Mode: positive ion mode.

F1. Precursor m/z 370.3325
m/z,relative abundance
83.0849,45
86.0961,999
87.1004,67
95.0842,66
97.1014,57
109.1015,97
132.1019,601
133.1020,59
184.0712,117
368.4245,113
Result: C22H44NO3+; most likely C22H43NO3 as [M+H]+. No structure assigned. tR 501 s.
Ranked candidates for C22H43NO3 [M+H]+: Leu-C16:0, CCCCCCCCCCCCCCCC(=O)NC(CC(C)C)C(=O)O, p=30%; N-Palmitoyl isoleucine, CCCCCCCCCCCCCCCC(=O)NC(C(=O)O)C(C)CC, p=9%; other, p=61%
Peak assignments: 132.1019 C6H14NO2+; 109.1015 C8H13+; 97.1014 C7H13+; 86.0961 C5H12N+; 83.0849 C6H11+

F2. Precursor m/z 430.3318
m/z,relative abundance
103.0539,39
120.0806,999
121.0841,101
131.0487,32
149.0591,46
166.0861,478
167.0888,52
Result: C27H44NO3+; most likely C27H43NO3 as [M+H]+. No structure assigned. tR 508 s.
Peak assignments: 166.0861 C9H12NO2+; 149.0591 C9H9O2+; 120.0806 C8H10N+

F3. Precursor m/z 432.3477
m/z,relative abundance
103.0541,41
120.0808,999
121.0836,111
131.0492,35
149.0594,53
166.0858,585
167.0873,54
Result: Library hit: CCCCCCCCCCCCCCCCCC(=O)NC(Cc1ccccc1)C(=O)O; C27H45NO3; [M+H]+. Chain, branch and double-bond positions are not determined. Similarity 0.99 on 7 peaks. tR 536 s.
Peak assignments: 166.0858 C9H12NO2+; 149.0594 C9H9O2+; 131.0492 C9H7O+; 120.0808 C8H10N+; 103.0541 C8H7+

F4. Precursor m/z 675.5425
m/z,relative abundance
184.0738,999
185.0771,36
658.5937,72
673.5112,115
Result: SM 32:1;O2, C37H75N2O6P, [M+H]+; sphingomyelin by its class-specific fragments. tR 540 s.
Peak assignments: 184.0738 C5H15NO4P+

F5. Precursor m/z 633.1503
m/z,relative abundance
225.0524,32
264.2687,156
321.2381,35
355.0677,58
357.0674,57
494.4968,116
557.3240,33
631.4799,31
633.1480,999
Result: No annotation. tR 552 s.

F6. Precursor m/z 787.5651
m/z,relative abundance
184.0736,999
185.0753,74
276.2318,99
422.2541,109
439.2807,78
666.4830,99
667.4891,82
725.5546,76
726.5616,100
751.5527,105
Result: No confident match or formula. tR 559 s.

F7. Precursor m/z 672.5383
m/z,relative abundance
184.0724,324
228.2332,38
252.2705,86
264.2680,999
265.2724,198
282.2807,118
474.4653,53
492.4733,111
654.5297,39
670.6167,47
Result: hexosylceramide; HexCer 18:1;O2/14:0; C38H73NO8; [M+H]+. tR 560 s.
Peak assignments: 474.4653 C32H60NO+; 264.2680 C18H34N+

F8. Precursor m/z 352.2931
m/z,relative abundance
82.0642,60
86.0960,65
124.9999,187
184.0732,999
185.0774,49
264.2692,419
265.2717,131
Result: Unknown. tR 561 s.

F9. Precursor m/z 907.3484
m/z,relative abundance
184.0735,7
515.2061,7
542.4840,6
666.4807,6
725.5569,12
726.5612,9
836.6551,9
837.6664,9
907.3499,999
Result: Not annotated. tR 564 s.

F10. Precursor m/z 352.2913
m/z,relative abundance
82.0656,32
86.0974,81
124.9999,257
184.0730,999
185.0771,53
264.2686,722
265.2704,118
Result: Unknown. tR 566 s.

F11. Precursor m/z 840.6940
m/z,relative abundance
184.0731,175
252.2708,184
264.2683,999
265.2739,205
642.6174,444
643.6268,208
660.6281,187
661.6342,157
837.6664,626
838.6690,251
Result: C49H94NO9+; most likely C49H93NO9 as [M+H]+. No structure assigned. Class: Sphingolipids. tR 567 s.
Peak assignments: 660.6281 C43H82NO3+; 643.6268 C43H81NO2+•; 642.6174 C43H80NO2+; 264.2683 C18H34N+; 184.0731 C9H12O4+•

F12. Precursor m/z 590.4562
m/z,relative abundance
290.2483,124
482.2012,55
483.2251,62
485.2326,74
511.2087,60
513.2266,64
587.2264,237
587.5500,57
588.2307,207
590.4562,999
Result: Unassigned. tR 572 s.

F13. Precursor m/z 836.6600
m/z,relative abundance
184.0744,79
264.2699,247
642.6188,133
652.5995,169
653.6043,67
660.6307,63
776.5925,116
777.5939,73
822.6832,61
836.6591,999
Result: Unassigned. tR 573 s.

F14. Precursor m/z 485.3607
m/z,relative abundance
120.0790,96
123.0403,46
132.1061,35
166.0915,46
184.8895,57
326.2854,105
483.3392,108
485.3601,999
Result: Unknown. tR 577 s.

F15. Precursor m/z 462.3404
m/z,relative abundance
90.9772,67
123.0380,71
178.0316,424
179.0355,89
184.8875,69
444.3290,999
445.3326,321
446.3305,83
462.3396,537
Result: Unassigned. tR 582 s.

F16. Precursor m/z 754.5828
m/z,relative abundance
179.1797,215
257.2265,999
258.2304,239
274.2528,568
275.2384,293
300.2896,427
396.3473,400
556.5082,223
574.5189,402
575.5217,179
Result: C43H80NO9+; most likely C43H79NO9 as [M+H]+. No structure assigned. Class: Sphingolipids. tR 595 s.
Peak assignments: 574.5189 C37H68NO3+; 556.5082 C37H66NO2+; 396.3473 C24H46NO3+; 300.2896 C18H38NO2+; 274.2528 C19H32N+; 257.2265 C19H29+; 179.1797 C13H23+

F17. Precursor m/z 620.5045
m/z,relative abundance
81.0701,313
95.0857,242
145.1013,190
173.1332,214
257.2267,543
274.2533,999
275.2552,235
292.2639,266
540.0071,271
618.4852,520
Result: Composition C41H66NO3+; not identified further. tR 597 s.
Peak assignments: 292.2639 C19H34NO+; 274.2533 C19H32N+; 257.2267 C19H29+; 173.1332 C13H17+; 145.1013 C11H13+; 95.0857 C7H11+; 81.0701 C6H9+

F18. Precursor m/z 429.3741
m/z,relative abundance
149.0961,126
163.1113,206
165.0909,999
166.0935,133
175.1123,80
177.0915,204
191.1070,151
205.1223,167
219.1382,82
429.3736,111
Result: Composition C29H49O2+; not identified further. tR 621 s.
Ranked candidates for C29H48O2 [M+H]+: Cc1c(C)c2c(c(C)c1O)CCC(C)(C=CCC(C)CCCC(C)CCCC(C)C)O2, p=26%; other, p=74%
Peak assignments: 429.3736 precursor; 219.1382 C14H19O2+; 205.1223 C13H17O2+; 191.1070 C12H15O2+; 177.0915 C11H13O2+; 175.1123 C12H15O+; 165.0909 C10H13O2+; 163.1113 C11H15O+; 149.0961 C10H13O+

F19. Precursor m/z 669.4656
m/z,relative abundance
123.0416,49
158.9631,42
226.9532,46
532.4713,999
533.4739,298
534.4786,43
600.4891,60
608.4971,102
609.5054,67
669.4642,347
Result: Unknown. tR 628 s.

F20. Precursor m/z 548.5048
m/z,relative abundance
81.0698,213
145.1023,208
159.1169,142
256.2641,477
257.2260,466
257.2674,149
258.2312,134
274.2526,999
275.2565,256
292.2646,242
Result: C35H66NO3+; most likely C35H65NO3 as [M+H]+. No structure assigned. tR 631 s.
Peak assignments: 274.2526 C19H32N+; 257.2260 C19H29+; 256.2641 C16H34NO+; 159.1169 C12H15+; 81.0698 C6H9+

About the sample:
Organism or sample type: Kyphosus
Instrument: maXis
Preparation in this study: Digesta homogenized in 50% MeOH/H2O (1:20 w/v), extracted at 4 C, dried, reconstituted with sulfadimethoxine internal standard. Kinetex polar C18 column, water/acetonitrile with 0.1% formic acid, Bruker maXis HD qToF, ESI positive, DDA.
This injection: gut section: midgut; extract: 50% MeOH/H2O; material: gut digesta; method: polar C18, ESI positive, DDA, maXis HD
Project: Fishgut Samples from Kona June 2019
